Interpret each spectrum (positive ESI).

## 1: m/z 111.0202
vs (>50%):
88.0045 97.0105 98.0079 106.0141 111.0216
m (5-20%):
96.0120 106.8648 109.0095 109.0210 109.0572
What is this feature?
No annotation. RT 810 s.

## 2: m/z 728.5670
vs (>50%):
276.2696 [C19H34N+] 548.5064 [C35H66NO3+] 710.5568 [C41H76NO8+ (loss of H2O)]
s (20-50%):
277.2727 530.4957 [C35H64NO2+] 711.5610
m (5-20%):
264.2690 [C18H34N+] 272.2617 294.2801 [C19H36NO+] 549.5075
Identity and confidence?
Lipid HexCer 35:2;O3 (C41H77NO9, [M+H]+); chains and positions are not fixed. (p = 0.96). RT 720 s.

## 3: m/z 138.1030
vs (>50%):
138.1034 [C7H12N3+ (precursor)]
m (5-20%):
121.0527 121.0766 [C7H9N2+ (loss of NH3)]
w (<5%):
80.0481 96.0762 97.0768 [C5H9N2+ (loss of C2H3N)] 98.0627 99.0926 [C5H11N2+ (loss of C2HN)] 111.0917 [C6H11N2+ (loss of HCN)] 122.0693
Identity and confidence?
The ion is C7H12N3+. (p = 0.94). RT 876 s.

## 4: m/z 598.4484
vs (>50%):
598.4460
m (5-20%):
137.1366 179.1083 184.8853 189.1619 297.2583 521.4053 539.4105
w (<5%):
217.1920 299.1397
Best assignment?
Unknown. RT 695 s.

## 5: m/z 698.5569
vs (>50%):
262.2534 [C18H32N+]
s (20-50%):
263.2563 518.4930 [C34H64NO2+] 680.5451 [C40H74NO7+ (loss of H2O)]
m (5-20%):
250.2552 [C17H32N+] 280.2670 519.5045 536.5069 [C34H66NO3+] 681.5498
w (<5%):
500.4812
Which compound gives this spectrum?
Likely formula C40H75NO8 ([M+H]+, ion C40H76NO8+). Likely class: Sphingolipids. (p = 0.95). RT 721 s.

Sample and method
Sample origin: Citrus sinensis
Mass spectrometer: maXis 4G
Preparation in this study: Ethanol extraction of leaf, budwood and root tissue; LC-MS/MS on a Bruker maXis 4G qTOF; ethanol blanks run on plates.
Material: Roots
Health: Sick
Setting: orchard grove
Genotype: rootstock Sour Orange
Strain: Parson Brown scion
Disease rating: 3.5
Extract: ethanol
Project: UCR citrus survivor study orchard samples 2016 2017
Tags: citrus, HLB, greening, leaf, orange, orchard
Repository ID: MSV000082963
